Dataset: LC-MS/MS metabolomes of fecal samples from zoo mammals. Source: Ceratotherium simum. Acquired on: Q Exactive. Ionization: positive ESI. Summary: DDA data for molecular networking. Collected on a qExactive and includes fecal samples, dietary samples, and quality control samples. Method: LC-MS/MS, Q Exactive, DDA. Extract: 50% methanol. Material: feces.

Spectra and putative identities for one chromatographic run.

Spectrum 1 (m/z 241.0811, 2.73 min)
70.065 [1]
87.044 [10] C4H7O2+
127.039 [2]
137.034 [3]
138.018 [9] C6H4NO3+
156.029 [3]
180.065 [1]
223.071 [50] C10H11N2O4+
224.055 [100] C10H10NO5+
241.083 [1] C10H13N2O5+ (precursor)
Result: Likely formula C10H12N2O5 ([M+H]+, ion C10H13N2O5+).

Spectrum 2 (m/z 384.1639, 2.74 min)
225.090 [1]
229.085 [5]
239.070 [4] C15H11O3+
241.085 [3]
249.091 [15] C17H13O2+
251.107 [2]
253.085 [15] C16H13O3+
257.080 [4]
267.101 [11] C17H15O3+
271.096 [16] C16H15O4+
275.090 [6] C15H15O5+
277.084 [6]
285.112 [6] C17H17O4+
289.107 [5] C16H17O5+
295.096 [82] C18H15O4+
313.107 [75] C18H17O5+
331.117 [100] C18H19O6+
349.127 [11] C18H21O7+
Result: Likely formula C18H22O8 ([M+NH4]+, ion C18H26NO8+).
Candidates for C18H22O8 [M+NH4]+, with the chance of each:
- 3-[2,3,4-tris(2-carboxyethyl)phenyl]propanoic acid, O=C(O)CCc1ccc(CCC(=O)O)c(CCC(=O)O)c1CCC(=O)O (0.07)
- OCc1c(-c2c(CO)c(CO)c(CO)c(CO)c2CO)ccc(O)c1O (0.04)
- not listed (0.89)

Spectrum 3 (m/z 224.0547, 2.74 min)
58.065 [5]
87.044 [100] C4H7O2+
93.070 [6] C7H9+
113.964 [15]
121.065 [6] C8H9O+
131.974 [6]
137.035 [16]
138.018 [71] C6H4NO3+
141.921 [10]
141.958 [16]
149.012 [5]
155.975 [7]
156.029 [22] C6H6NO4+
159.932 [5]
159.969 [16]
165.055 [24] C9H9O3+
177.957 [4]
224.055 [43] C10H10NO5+ (precursor)
Result: Composition C10H10NO5+; not identified further. This ion alone may not settle the call.

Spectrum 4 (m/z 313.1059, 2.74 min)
211.075 [14] C14H11O2+
225.091 [19] C15H13O2+
227.070 [10] C14H11O3+
229.086 [19] C14H13O3+
231.081 [14] C17H11O+
239.070 [12] C15H11O3+
241.086 [10] C15H13O3+
249.091 [46] C17H13O2+
251.070 [13] C16H11O3+
253.085 [60] C16H13O3+
257.081 [12] C15H13O4+
259.074 [11] C18H11O2+
267.101 [43] C17H15O3+
271.096 [72] C16H15O4+
277.085 [24] C18H13O3+
285.111 [21]
295.096 [100] C18H15O4+
313.105 [70] C18H17O5+ (precursor)
Result: Composition C18H17O5+; not identified further.

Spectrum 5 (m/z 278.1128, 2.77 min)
84.081 [1]
113.071 [1]
120.044 [3] C7H6NO+
132.081 [2] C9H10N+
141.066 [8] C6H9N2O2+
146.061 [2]
176.070 [8] C10H10NO2+
193.076 [1]
199.087 [3] C12H11N2O+
217.063 [1]
231.076 [1]
232.109 [8]
235.170 [3]
245.091 [11]
246.096 [3]
259.108 [4]
260.103 [54] C13H14N3O3+
278.113 [100] C13H16N3O4+ (precursor)
Result: Likely formula C13H15N3O4 ([M+H]+, ion C13H16N3O4+).

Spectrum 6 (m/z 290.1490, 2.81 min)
100.076 [9] C5H10NO+
101.059 [4] C5H9O2+
118.086 [2] C5H12NO2+
126.092 [1] C7H12NO+
146.060 [12] C9H8NO+
173.071 [12] C10H9N2O+
174.055 [2] C10H8NO2+
177.007 [2]
190.098 [1] C10H12N3O+
211.087 [2] C13H11N2O+
212.090 [1]
271.108 [1]
273.123 [2] C15H17N2O3+
290.150 [100] C15H20N3O3+ (precursor)
Result: Composition C15H20N3O3+; not identified further.

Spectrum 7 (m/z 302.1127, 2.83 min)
84.044 [28] C4H6NO+
125.071 [52] C6H9N2O+
130.065 [22] C9H8N+
157.061 [82] C6H9N2O3+
158.045 [26] C6H8NO4+
158.060 [25] C10H8NO+
160.076 [35] C10H10NO+
169.061 [48] C7H9N2O3+
185.071 [23] C11H9N2O+
187.087 [31] C11H11N2O+
211.086 [22] C13H11N2O+
231.076 [73] C12H11N2O3+
239.081 [82] C14H11N2O2+
241.097 [28] C14H13N2O2+
256.108 [23] C14H14N3O2+
257.092 [38] C14H13N2O3+
285.086 [100] C15H13N2O4+
302.113 [33] C15H16N3O4+ (precursor)
Result: Composition C15H16N3O4+; not identified further.

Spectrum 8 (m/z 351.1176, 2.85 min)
70.065 [2]
84.080 [2]
86.096 [3]
90.870 [2]
129.103 [2]
140.050 [2]
140.071 [2]
229.098 [7] C13H13N2O2+
254.040 [2]
273.087 [3]
287.102 [4] C15H15N2O4+
289.118 [3]
315.097 [21] C16H15N2O5+
333.108 [100] C16H17N2O6+
351.119 [22] C16H19N2O7+ (precursor)
Result: Composition C16H19N2O7+; not identified further.

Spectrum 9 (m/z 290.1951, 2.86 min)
84.081 [4] C5H10N+
95.085 [1]
100.076 [8] C5H10NO+
101.059 [7] C5H9O2+
109.101 [2]
112.076 [8] C6H10NO+
118.086 [4] C5H12NO2+
119.085 [5] C9H11+
130.086 [14] C6H12NO2+
137.096 [20] C9H13O+
146.045 [2]
149.012 [2]
154.122 [4] C9H16NO+
172.133 [4] C9H18NO2+
236.164 [13] C14H22NO2+
254.175 [4] C14H24NO3+
272.185 [45] C14H26NO4+
290.196 [100] C14H28NO5+ (precursor)
Result: Likely formula C14H27NO5 ([M+H]+, ion C14H28NO5+).

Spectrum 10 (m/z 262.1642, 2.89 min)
88.039 [9] C3H6NO2+
116.071 [7] C5H10NO2+
120.081 [6] C8H10N+
130.065 [2]
149.012 [3]
163.112 [2]
166.123 [4]
182.154 [10] C11H20NO+
184.133 [100] C10H18NO2+
186.986 [2]
188.070 [8]
191.107 [4] C12H15O2+
202.144 [6] C10H20NO3+
208.133 [6] C12H18NO2+
226.144 [17] C12H20NO3+
244.154 [4] C12H22NO4+
244.190 [4]
262.165 [12] C12H24NO5+ (precursor)
Result: Likely formula C12H23NO5 ([M+H]+, ion C12H24NO5+).

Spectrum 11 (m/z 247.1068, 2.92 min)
99.044 [7] C5H7O2+
130.065 [5] C9H8N+
132.081 [5] C9H10N+
144.081 [11] C10H10N+
146.060 [4] C9H8NO+
156.081 [100] C11H10N+
160.076 [4] C10H10NO+
168.081 [6] C12H10N+
170.060 [12] C11H8NO+
174.091 [21] C11H12NO+
184.075 [11] C12H10NO+
186.149 [20]
188.071 [21] C11H10NO2+
202.086 [9] C12H12NO2+
212.071 [4] C13H10NO2+
229.098 [9] C13H13N2O2+
230.081 [29] C13H12NO3+
247.108 [5] C13H15N2O3+ (precursor)
Result: Likely formula C13H14N2O3 ([M+H]+, ion C13H15N2O3+).
Candidates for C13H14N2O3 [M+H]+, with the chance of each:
- O=C(O)C1Cc2c([nH]c3ccccc23)C(CO)N1 (0.43)
- 2-amino-5-(1H-indol-3-yl)-4-oxopentanoic acid, NC(CC(=O)Cc1c[nH]c2ccccc12)C(=O)O (0.04)
- not listed (0.53)

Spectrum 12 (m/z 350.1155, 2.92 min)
70.065 [7] C4H8N+
79.054 [2] C6H7+ from *c1ccccc1
91.054 [1] C7H7+ benzyl/tropylium
96.044 [1] C5H6NO+
106.065 [100] C7H8N+ from *C(N)c1ccccc1
114.001 [10] C4H4NOS+
114.037 [3] C5H8NS+
118.065 [3] C8H8N+
146.060 [2] C9H8NO+
160.042 [22] C6H10NO2S+
164.053 [8] C9H10NS+
165.066 [2] C8H9N2O2+
174.055 [21] C10H8NO2+
192.047 [22] C10H10NOS+
193.061 [2] C9H9N2O3+
211.071 [3] C9H11N2O4+
218.026 [2] C11H8NO2S+
259.089 [1] C14H15N2OS+
Result: [M+H]+, C16H19N3O4S, CC1(C)SC2C(N=C(O)C(N)c3ccccc3)C(=O)N2C1C(=O)O, Ampicillin [level 2]
